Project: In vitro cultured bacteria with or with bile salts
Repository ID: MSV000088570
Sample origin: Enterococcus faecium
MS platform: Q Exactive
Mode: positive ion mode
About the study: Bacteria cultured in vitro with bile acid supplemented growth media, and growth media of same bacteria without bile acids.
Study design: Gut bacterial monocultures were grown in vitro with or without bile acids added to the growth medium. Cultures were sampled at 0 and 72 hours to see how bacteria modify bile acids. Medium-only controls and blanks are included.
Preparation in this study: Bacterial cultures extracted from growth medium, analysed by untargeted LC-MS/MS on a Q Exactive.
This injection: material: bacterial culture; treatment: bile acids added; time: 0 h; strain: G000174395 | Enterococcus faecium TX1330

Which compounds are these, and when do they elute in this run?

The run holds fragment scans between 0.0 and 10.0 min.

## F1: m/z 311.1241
- Major, 10-100%: 70.0654 [C4H8N+]	72.0811 [C4H10N+]	84.0809 [C5H10N+]	86.0965 [C5H12N+]	129.1025 [C6H13N2O+]	136.0760 [C8H10NO+]	148.0606 [C5H10NO4+]
- Minor, 0-10%: 60.0448	84.0445 [C4H6NO+]	85.0285 [C4H5O2+]	102.0550	110.0714	119.0493 [C8H7O+]	130.0502 [C5H8NO3+]	132.1022 [C6H14NO2+]	137.0793	213.1238	311.1232 [precursor]
Assignment: Likely formula C14H18N2O6 ([M+H]+, ion C14H19N2O6+). Class: Carboxylic acids and derivatives. Elutes at 0.4 min.
Chance of each structure for C14H18N2O6 [M+H]+: tyrosylglutamic acid, NC(Cc1ccc(O)cc1)C(=O)NC(CCC(=O)O)C(=O)O: 0.49; something else: 0.51

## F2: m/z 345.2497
- Major, 10-100%: 70.0654 [C4H8N+]	72.0810 [C4H10N+]	84.0809 [C5H10N+]	86.0965 [C5H12N+]	129.1024 [C6H13N2O+]	185.1651 [C10H21N2O+]	213.1600 [C11H21N2O2+]
- Minor, 0-10%: 84.0445	87.0999	110.0714	130.1059	186.1685	189.1238 [C8H17N2O3+]	228.1707 [C11H22N3O2+]	232.1401	233.1132	246.1811	345.2492 [precursor]
Assignment: Likely formula C16H32N4O4 ([M+H]+, ion C16H33N4O4+). Class: Polypeptides. Elutes at 0.5 min.

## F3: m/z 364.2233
- Major, 10-100%: 70.0654 [C4H8N+]	72.0811 [C4H10N+]	86.0965 [C5H12N+]	120.0810 [C8H10N+]	166.0863 [C9H12NO2+]	171.1492 [C9H19N2O+]	173.1287 [C8H17N2O2+]	199.1445 [C10H19N2O2+]	207.1130 [C11H15N2O2+]
- Minor, 0-10%: 55.0548 [C4H7+]	73.0844	84.0809 [C5H10N+]	129.1024 [C6H13N2O+]	172.1525	201.1236 [C9H17N2O3+]	253.1184 [C12H17N2O4+]	253.1521	265.1548 [C14H21N2O3+ (loss of C5H9NO)]
Assignment: Likely formula C19H29N3O4 ([M+H]+, ion C19H30N3O4+). Elutes at 2.6 min.
Chance of each structure for C19H29N3O4 [M+H]+: Val-Val-Phe, CC(C)C(N)C(=O)NC(C(=O)NC(Cc1ccccc1)C(=O)O)C(C)C: 0.10; something else: 0.90

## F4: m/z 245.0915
- Major, 10-100%: 58.0656 [C3H8N+]	69.0702 [C5H9+]	70.0654 [C4H8N+]	72.0811	84.0809	86.0601 [C4H8NO+]	86.0965	91.0542 [C7H7+]	114.0663	120.0810 [C8H10N+]	129.1025	130.0654 [C9H8N+]	132.1021	144.0810 [C10H10N+]	157.0760 [C10H9N2+ (loss of C3H4O3)]	175.0868 [C10H11N2O+ (loss of C3H2O2)]	203.0820 [C11H11N2O2+ (loss of C2H2O)]	245.0913 [precursor]
Assignment: Ion formula C13H13N2O3+; adduct and structure open. Elutes at 1.2 min.

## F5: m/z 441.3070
- Major, 10-100%: 70.0654 [C4H8N+]	72.0810 [C4H10N+]	86.0965 [C5H12N+]	116.0708 [C5H10NO2+]	120.0810 [C8H10N+]	169.1335 [C9H17N2O+]	183.1496 [C10H19N2O+]	185.1651 [C10H21N2O+]	211.1444 [C11H19N2O2+]	213.1599 [C11H21N2O2+]	231.1705 [C11H23N2O3+]
- Minor, 0-10%: 84.0808 [C5H10N+]	110.0715 [C5H8N3+]	165.1024 [C9H13N2O+]	197.1289 [C10H17N2O2+]	227.1753 [C12H23N2O2+]	229.1545 [C11H21N2O3+]	276.1342
Assignment: Likely formula C22H40N4O5 ([M+H]+, ion C22H41N4O5+). Elutes at 2.9 min.

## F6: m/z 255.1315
- Major, 10-100%: 70.0654 [C4H8N+]	72.0811 [C4H10N+]	84.0809 [C5H10N+]	86.0965 [C5H12N+]	110.0714	129.1024 [C6H13N2O+]	142.0477 [C4H9NNaO3+]	211.1056 [C8H16N2NaO3+ (loss of C2H4O)]	251.1502	255.1316 [precursor]
- Minor, 0-10%: 69.0702 [C5H9+]	84.0445 [C4H6NO+]	85.0285 [C4H5O2+]	120.0810 [C8H10N+]	156.0768	166.0613	195.1128 [C10H15N2O2+ (loss of H5NaO2)]	234.1233
Assignment: Likely formula C10H20N2O4 ([M+Na]+, ion C10H20N2NaO4+). Class: Carboxylic acids and derivatives. This ion alone may not settle the call. Elutes at 0.6 min.

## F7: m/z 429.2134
- Major, 10-100%: 86.0965 [C5H12N+]	90.9766	130.0654 [C9H8N+]	132.0810 [C9H10N+]	132.1022 [C6H14NO2+]	146.0604 [C9H8NO+]	158.9637	159.0918 [C10H11N2+]	187.0872 [C11H11N2O+]	188.0709 [C11H10NO2+]	189.0742	197.1292 [C10H17N2O2+]	205.0974 [C11H13N2O2+]	226.9510	270.1228	272.1756 [C16H22N3O+]
- Minor, 0-10%: 255.1494 [C16H19N2O+]	298.1180 [C16H16N3O3+]
Assignment: Ion formula C22H29N4O5+; adduct and structure open. Elutes at 3.3 min.

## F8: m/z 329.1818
- Major, 10-100%: 70.0654 [C4H8N+]	72.0810 [C4H10N+]	84.0809 [C5H10N+]	86.0965 [C5H12N+]	116.0707 [C5H10NO2+]	129.1024 [C6H13N2O+]	131.1182 [C6H15N2O+]	183.1495 [C10H19N2O+]	186.1240 [C8H16N3O2+]	200.1034 [C8H14N3O3+]	211.1443 [C11H19N2O2+]	242.1499 [C11H20N3O3+ (loss of C3H5NO2)]
- Minor, 0-10%: 120.0809 [C8H10N+]	127.0868 [C6H11N2O+]	141.1025 [C7H13N2O+]	169.0972 [C8H13N2O2+]	201.0874 [C8H13N2O4+]	310.1282
Assignment: Likely formula C14H24N4O5 ([M+H]+, ion C14H25N4O5+). Elutes at 0.5 min.
Chance of each structure for C14H24N4O5 [M+H]+: Asn-Val-Pro, CC(C)C(NC(=O)C(N)CC(N)=O)C(=O)N1CCCC1C(=O)O: 0.48; something else: 0.52

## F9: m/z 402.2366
- Major, 10-100%: 70.0655 [C4H8N+]	72.0811 [C4H10N+]	84.0445 [C4H6NO+]	84.0809 [C5H10N+]	86.0965 [C5H12N+]	110.0714 [C5H8N3+]	129.1025 [C6H13N2O+]	136.0622 [C5H6N5+]	136.0761 [C8H10NO+]	143.1182 [C7H15N2O+]	157.0974 [C7H13N2O2+]	171.1129 [C8H15N2O2+]	228.1343 [C10H18N3O3+]
- Minor, 0-10%: 74.0603 [C3H8NO+]	120.0810 [C8H10N+]	157.1337 [C8H17N2O+]	172.0718 [C6H10N3O3+]	299.2076 [C14H27N4O3+]
Assignment: Likely formula C17H31N5O6 ([M+H]+, ion C17H32N5O6+). Class: Polypeptides. Elutes at 2.1 min.

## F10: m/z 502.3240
- Major, 10-100%: 70.0655 [C4H8N+]	72.0811 [C4H10N+]	86.0965 [C5H12N+]	143.1182 [C7H15N2O+]	171.1129 [C8H15N2O2+]	173.1287 [C8H17N2O2+]	201.1238 [C9H17N2O3+]	219.1338 [C9H19N2O4+]
- Minor, 0-10%: 84.0809 [C5H10N+]	87.0999	116.0707 [C5H10NO2+]	120.0810 [C8H10N+]	129.1026 [C6H13N2O+]	132.1022 [C6H14NO2+]	159.0920 [C10H11N2+]	188.0709 [C11H10NO2+]	284.1971 [C14H26N3O3+]	332.2184 [C15H30N3O5+]
Assignment: Likely formula C23H43N5O7 ([M+H]+, ion C23H44N5O7+). Elutes at 2.9 min.

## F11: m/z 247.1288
- Major, 10-100%: 70.0291 [C3H4NO+]	70.0654 [C4H8N+]	72.0810 [C4H10N+]	86.0965 [C5H12N+]	88.0394 [C3H6NO2+]	104.0529	116.0708 [C5H10NO2+]	118.0863 [C5H12NO2+]	132.1021 [C6H14NO2+]	141.1025 [C7H13N2O+]	166.0863 [C9H12NO2+ (loss of CH7NO3)]	201.1237 [C9H17N2O3+ (loss of CH2O2)]	212.0919 [C10H14NO4+ (loss of H2O + NH3)]	247.1285 [precursor]
- Minor, 0-10%: 74.0239 [C2H4NO2+]	84.0809 [C5H10N+]	129.1024 [C6H13N2O+]	155.1179 [C8H15N2O+ (loss of C2H4O4)]
Assignment: Likely formula C10H18N2O5 ([M+H]+, ion C10H19N2O5+). Elutes at 0.8 min.
Chance of each structure for C10H18N2O5 [M+H]+: beta-Aspartylleucine, CC(C)CC(NC(=O)CC(N)C(=O)O)C(=O)O: 0.43; Asp-Ile, CCC(C)C(NC(=O)C(N)CC(=O)O)C(=O)O: 0.03; something else: 0.54

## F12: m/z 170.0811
- Major, 10-100%: 70.0654 [C4H8N+]	72.0810 [C4H10N+ (loss of C4H2O3)]	80.9630	84.0445 [C4H6NO+ (loss of C4H6O2)]	84.0809 [C5H10N+ (loss of C3H2O3)]	100.1121	130.0502 [C5H8NO3+ (loss of C3H4)]	134.0603 [C8H8NO+ (loss of 2 H2O)]	152.0707 [C8H10NO2+ (loss of H2O)]	170.0813 [precursor]
- Minor, 0-10%: 83.0605	86.0965 [C5H12N+ (loss of C3O3)]	120.0115	122.0073	124.0761	143.1181	153.0740	156.0768
Assignment: Likely formula C8H11NO3 ([M+H]+, ion C8H12NO3+). Elutes at 0.3 min.
Chance of each structure for C8H11NO3 [M+H]+: pyridoxine, Cc1ncc(CO)c(CO)c1O: 0.35; something else: 0.65

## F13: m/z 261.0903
- Major, 10-100%: 56.0500 [C3H6N+]	84.0445 [C4H6NO+]	86.0965 [C5H12N+]	104.0528 [C4H10NS+]	130.0501 [C5H8NO3+]	133.0320 [C5H9O2S+]	150.0584 [C5H12NO2S+]	167.0816 [C8H11N2O2+ (loss of C2H6O2S)]	213.0871 [C9H13N2O4+ (loss of CH4S)]
- Minor, 0-10%: 61.0111 [C2H5S+]	84.0808 [C5H10N+]	102.0550 [C4H8NO2+]	132.1022 [C6H14NO2+]	168.0849	195.0768 [C9H11N2O3+ (loss of CH6OS)]	214.0909	215.0847 [C9H15N2O2S+ (loss of CH2O2)]	261.0903 [precursor]
Assignment: Likely formula C10H16N2O4S ([M+H]+, ion C10H17N2O4S+). Class: Carboxylic acids and derivatives. Elutes at 1.1 min.
Chance of each structure for C10H16N2O4S [M+H]+: PyroGlu-Met, CSCCC(NC(=O)C1CCC(=O)N1)C(=O)O: 0.30; something else: 0.70

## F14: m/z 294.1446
- Major, 10-100%: 70.0654	72.0810	84.0445 [C4H6NO+]	84.0809 [C5H10N+]	86.0965 [C5H12N+]	120.0810 [C8H10N+]	129.1024 [C6H13N2O+]	130.0501 [C5H8NO3+]	147.0766 [C5H11N2O3+]	294.1446 [precursor]
- Minor, 0-10%: 70.0290	74.0603	110.0714	121.0843	136.0760	147.1130 [C6H15N2O2+]	165.1023 [C9H13N2O+]	277.1185 [C14H17N2O4+ (loss of NH3)]
Assignment: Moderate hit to Phe-Gln, NC(=O)CCC(NC(=O)C(N)Cc1ccccc1)C(=O)O; C14H19N3O4 as [M+H]+. The formula is firmer than the structure. (Organic acids and derivatives > Carboxylic acids and derivatives). Elutes at 0.5 min.

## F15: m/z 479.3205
- Major, 10-100%: 70.0655 [C4H8N+]	86.0965 [C5H12N+]	120.0810 [C8H10N+]	144.0811 [C10H10N+]	156.0811 [C11H10N+]	173.1285 [C8H17N2O2+]	201.1243	301.1552	479.3197 [precursor]
- Minor, 0-10%: 72.0811 [C4H10N+]	87.0998	159.0917 [C10H11N2+]	166.0865 [C9H12NO2+]	201.1027 [C12H13N2O+]	245.1864 [C12H25N2O3+]	258.1124 [C15H16NO3+]	279.1708 [C15H23N2O3+]	342.1815
Assignment: Likely formula C23H44N4O5 ([M+Na]+, ion C23H44N4NaO5+). This ion alone may not settle the call. Elutes at 3.1 min.

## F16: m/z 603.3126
- Major, 10-100%: 70.0655 [C4H8N+]	72.0810 [C4H10N+]	86.0965 [C5H12N+]	120.0810 [C8H10N+]	130.0657 [C9H8N+]	159.0921 [C10H11N2+]	171.1133 [C8H15N2O2+]	255.1496 [C16H19N2O+]	272.1755 [C16H22N3O+]	300.1711 [C17H22N3O2+]	302.1489 [C14H18N6O2+•]
- Minor, 0-10%: 84.0810 [C5H10N+]	110.0718 [C5H8N3+]	129.1028 [C6H13N2O+]	143.1184 [C7H15N2O+]	183.1499 [C10H19N2O+]	200.1445 [C14H18N+]	304.1511 [C12H22N3O6+]
Assignment: Likely formula C29H42N6O8 ([M+H]+, ion C29H43N6O8+). Class: Polypeptides. Elutes at 3.0 min.

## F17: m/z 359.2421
- Major, 10-100%: 70.0654 [C4H8N+]	72.0810 [C4H10N+]	84.0445 [C4H6NO+]	84.0809 [C5H10N+]	86.0965 [C5H12N+]	110.0714 [C5H8N3+]	115.0867 [C5H11N2O+]	129.1024 [C6H13N2O+]	130.0501 [C5H8NO3+]	147.0766 [C5H11N2O3+]	175.1191 [C6H15N4O2+]	185.1651 [C10H21N2O+]	211.1191 [C9H15N4O2+]	246.1560 [C9H20N5O3+]	359.2401 [precursor]
- Minor, 0-10%: 230.1499 [C10H20N3O3+]	247.1602	271.1763 [C12H23N4O3+ (loss of C3H8N2O)]
Assignment: Likely formula C15H30N6O4 ([M+H]+, ion C15H31N6O4+). Class: Polypeptides. Elutes at 0.4 min.

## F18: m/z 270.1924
- Major, 10-100%: 70.0654 [C4H8N+]	72.0810 [C4H10N+]	86.0965 [C5H12N+]	183.1495 [C10H19N2O+ (loss of C2H5N3O)]	211.1443 [C11H19N2O2+ (loss of CH5N3)]	212.1479	253.1658 [C12H21N4O2+ (loss of NH3)]	270.1924 [precursor]
- Minor, 0-10%: 60.0561	84.0809 [C5H10N+]	85.0285 [C4H5O2+]	98.0601 [C5H8NO+]	110.0714 [C5H8N3+]	112.0869 [C5H10N3+]	116.0708 [C5H10NO2+]	120.0810 [C8H10N+]	129.1024 [C6H13N2O+]	182.1653 [C10H20N3+ (loss of C2H4N2O2)]
Assignment: Likely formula C12H23N5O2 ([M+H]+, ion C12H24N5O2+). Class: Carboxylic acids and derivatives. Elutes at 0.9 min.
Chance of each structure for C12H23N5O2 [M+H]+: cyclo(L-Leu-Arg), CC(C)CC1NC(=O)C(CCCNC(=N)N)NC1=O: 0.36; CCC(C)C1NC(=O)C(CCCNC(=N)N)NC1=O (in silico): 0.08; something else: 0.56

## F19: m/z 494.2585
- Major, 10-100%: 70.0654 [C4H8N+]	72.0810 [C4H10N+]	74.0603 [C3H8NO+]	84.0445 [C4H6NO+]	84.0809 [C5H10N+]	86.0965 [C5H12N+]	102.0550 [C4H8NO2+]	110.0714 [C5H8N3+]	120.0811 [C8H10N+]	129.1025 [C6H13N2O+]	136.0760 [C8H10NO+]
- Minor, 0-10%: 60.0448 [C2H6NO+]	87.0998	101.0710 [C4H9N2O+]	119.0818 [C4H11N2O2+]	130.0502 [C5H8NO3+]	173.1288 [C8H17N2O2+]	494.2582 [precursor]
Assignment: Likely formula C21H37N5O7 ([M+Na]+, ion C21H37N5NaO7+). Class: Polypeptides. This ion alone may not settle the call. Elutes at 2.2 min.

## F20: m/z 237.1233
- Major, 10-100%: 70.0655 [C4H8N+]	72.0811 [C4H10N+]	86.0966 [C5H12N+]	120.0810 [C8H10N+]	166.0864 [C9H12NO2+ (loss of C3H5NO)]
- Minor, 0-10%: 84.0809 [C5H10N+]	90.9768	101.0892	121.0844	129.1025 [C6H13N2O+]	167.0896	170.0605	175.1191	183.9128	191.1182 [C11H15N2O+ (loss of CH2O2)]	197.1286	213.9228	237.1234 [precursor]
Assignment: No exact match. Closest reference: Glycyl-L-phenylalanine, NCC(=O)NC(Cc1ccccc1)C(=O)O ([M+H]+ 223.1077), shifted by +14.0157 (+CH2). Likely C12H16N2O3, observed as [M+H]+. The link is tentative. Elutes at 1.8 min.

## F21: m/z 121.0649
- Major, 10-100%: 91.0542 [C7H7+ (loss of CH2O)]	93.0699 [C7H9+ (loss of CO)]	95.0492 [C6H7O+ (loss of C2H2)]	103.0543 [C8H7+ (loss of H2O)]	121.0650 [precursor]
- Minor, 0-10%: 53.0391	56.0500	70.0654	74.0603	77.0388	92.0576	94.0732	102.0551	104.0576	105.0448
Assignment: Ion formula C8H9O+; adduct and structure open. Elutes at 0.4 min.

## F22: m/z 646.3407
- Major, 10-100%: 70.0654 [C4H8N+]	84.0445 [C4H6NO+]	84.0809 [C5H10N+]	86.0965 [C5H12N+]	127.0869 [C6H11N2O+]	129.1025 [C6H13N2O+]	155.0817 [C7H11N2O2+]	171.1129 [C8H15N2O2+]	177.0873 [C6H13N2O4+]	181.0974 [C9H13N2O2+]	199.1080 [C9H15N2O3+]	238.1186 [C11H16N3O3+]	256.1295 [C11H18N3O4+]
- Minor, 0-10%: 74.0604 [C3H8NO+]	189.0873 [C7H13N2O4+]	197.1289 [C10H17N2O2+]	210.1240 [C10H16N3O2+]	432.2085 [C17H30N5O8+]
Assignment: Likely formula C27H47N7O11 ([M+H]+, ion C27H48N7O11+). Class: Polypeptides. Elutes at 1.9 min.

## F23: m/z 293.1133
- Major, 10-100%: 70.0654 [C4H8N+]	72.0810 [C4H10N+]	84.0445 [C4H6NO+]	84.0809 [C5H10N+]	86.0965 [C5H12N+]	107.0493 [C7H7O+]	120.0810 [C8H10N+]	129.1025 [C6H13N2O+]	136.0760 [C8H10NO+]	247.1078 [C13H15N2O3+ (loss of CH2O2)]	275.1026 [C14H15N2O4+ (loss of H2O)]
- Minor, 0-10%: 110.0715	137.0793	147.1130	153.0660 [C7H9N2O2+]	202.0868 [C12H12NO2+ (loss of C2H5NO3)]	248.1113	276.1064
Assignment: Likely formula C14H16N2O5 ([M+H]+, ion C14H17N2O5+). Class: Carboxylic acids and derivatives. Elutes at 0.6 min.
Chance of each structure for C14H16N2O5 [M+H]+: O=C(O)CCC1NC(=O)C(Cc2ccc(O)cc2)NC1=O (in silico): 0.14; something else: 0.86

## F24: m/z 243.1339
- Major, 10-100%: 70.0654 [C4H8N+]	72.0810 [C4H10N+]	84.0445 [C4H6NO+]	84.0809 [C5H10N+]	86.0965 [C5H12N+]	129.1024 [C6H13N2O+]	132.1022 [C6H14NO2+]	197.1289 [C10H17N2O2+ (loss of CH2O2)]	225.1598
- Minor, 0-10%: 87.0999	110.0714	129.0660 [C5H9N2O2+]	141.0661 [C6H9N2O2+]	141.1025 [C7H13N2O+]	197.1652	198.1321	226.1632	243.1340 [precursor]
Assignment: Ion formula C11H19N2O4+; adduct and structure open. Class: Carboxylic acids and derivatives. Elutes at 0.6 min.

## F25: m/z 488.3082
- Major, 10-100%: 70.0654 [C4H8N+]	72.0811 [C4H10N+]	84.0809 [C5H10N+]	86.0965 [C5H12N+]	129.1025 [C6H13N2O+]	243.1340 [C11H19N2O4+]	488.3086 [precursor]
- Minor, 0-10%: 84.0445 [C4H6NO+]	85.0842	101.1074 [C5H13N2+]	110.0715 [C5H8N3+]	130.1059	132.1023 [C6H14NO2+]	183.1495 [C10H19N2O+]	197.1291 [C10H17N2O2+]	201.1237 [C9H17N2O3+]	228.1711 [C11H22N3O2+]	229.1183 [C10H17N2O4+]
Assignment: Ion formula C22H42N5O7+; adduct and structure open. Elutes at 2.0 min.

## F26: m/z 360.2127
- Major, 10-100%: 70.0654 [C4H8N+]	72.0810 [C4H10N+]	86.0965 [C5H12N+]	129.1025 [C6H13N2O+]	148.0607 [C5H10NO4+]	175.1191	185.1651 [C10H21N2O+]	213.1599 [C11H21N2O2+]
- Minor, 0-10%: 60.0561	84.0445	84.0809 [C5H10N+]	87.0998	102.0551	112.0871 [C5H10N3+]	130.0501 [C5H8NO3+]	186.1686	247.1288 [C10H19N2O5+]	261.1446 [C11H21N2O5+ (loss of C5H9NO)]
Assignment: Likely formula C16H29N3O6 ([M+H]+, ion C16H30N3O6+). Class: Polypeptides. Elutes at 0.8 min.
Chance of each structure for C16H29N3O6 [M+H]+: Ile-Val-Glu, CCC(C)C(N)C(=O)NC(C(=O)NC(CCC(=O)O)C(=O)O)C(C)C: 0.48; Leu-Val-Glu, CC(C)CC(N)C(=O)NC(C(=O)NC(CCC(=O)O)C(=O)O)C(C)C: 0.06; Val-Ile-Glu, CCC(C)C(NC(=O)C(N)C(C)C)C(=O)NC(CCC(=O)O)C(=O)O: 0.04; something else: 0.42

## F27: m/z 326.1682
- Major, 10-100%: 70.0654 [C4H8N+]	72.0811 [C4H10N+]	84.0808 [C5H10N+]	86.0965 [C5H12N+]	110.0715 [C5H8N3+]	120.0809 [C8H10N+]	129.1024 [C6H13N2O+]	169.0584 [C5H10N2NaO3+]	213.0847 [C7H14N2NaO4+]	282.1425 [C11H21N3NaO4+ (loss of C2H4O)]	326.1684 [precursor]
- Minor, 0-10%: 84.0444 [C4H6NO+]	85.0284 [C4H5O2+]	136.0759 [C8H10NO+]	142.0477 [C4H9NNaO3+]	195.0743 [C7H12N2NaO3+]	197.0900 [C7H14N2NaO3+]	214.0880
Assignment: Likely formula C13H25N3O5 ([M+Na]+, ion C13H25N3NaO5+). Elutes at 1.0 min.

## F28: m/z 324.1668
- Major, 10-100%: 60.0448 [C2H6NO+]	70.0654 [C4H8N+]	83.0604 [C4H7N2+]	84.0809 [C5H10N+]	86.0965 [C5H12N+]	110.0714 [C5H8N3+]	113.0710 [C5H9N2O+]	120.0809 [C8H10N+]	129.1024 [C6H13N2O+]	131.0817 [C5H11N2O2+]	159.0764 [C6H11N2O3+]	166.0612 [C7H8N3O2+]	166.0863 [C9H12NO2+]	209.1032 [C9H13N4O2+]	227.1137 [C9H15N4O3+ (loss of C5H7NO)]	235.1187 [C11H15N4O2+ (loss of C3H7NO2)]	237.0979 [C10H13N4O3+ (loss of C4H9NO)]	253.1178 [C12H17N2O4+ (loss of C2H5N3)]
Assignment: Likely formula C14H21N5O4 ([M+H]+, ion C14H22N5O4+). Elutes at 1.3 min.
Chance of each structure for C14H21N5O4 [M+H]+: CC(NC(=O)C(Cc1cnc[nH]1)NC(=O)C1CCCN1)C(=O)O: 0.06; CC(NC(=O)C1CCCN1C(=O)C(N)Cc1cnc[nH]1)C(=O)O: 0.05; something else: 0.89

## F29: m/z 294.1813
- Major, 10-100%: 84.0809 [C5H10N+]	86.0965 [C5H12N+]	120.0810 [C8H10N+]	129.1024 [C6H13N2O+]	130.0501 [C5H8NO3+]	147.0766 [C5H11N2O3+]	294.1810 [precursor]
- Minor, 0-10%: 70.0654 [C4H8N+]	72.0810 [C4H10N+]	84.0445 [C4H6NO+]	85.0842	101.1074 [C5H13N2+]	121.0843	147.1129 [C6H15N2O2+]	148.0799	165.1023 [C9H13N2O+]	277.1182	277.1547 [C15H21N2O3+ (loss of NH3)]
Assignment: Likely formula C15H23N3O3 ([M+H]+, ion C15H24N3O3+). Class: Carboxylic acids and derivatives. Elutes at 0.4 min.
Chance of each structure for C15H23N3O3 [M+H]+: Lysylphenylalanine, NCCCCC(N)C(=O)NC(Cc1ccccc1)C(=O)O: 0.47; phenylalanyllysine, NCCCCC(NC(=O)C(N)Cc1ccccc1)C(=O)O: 0.11; something else: 0.42
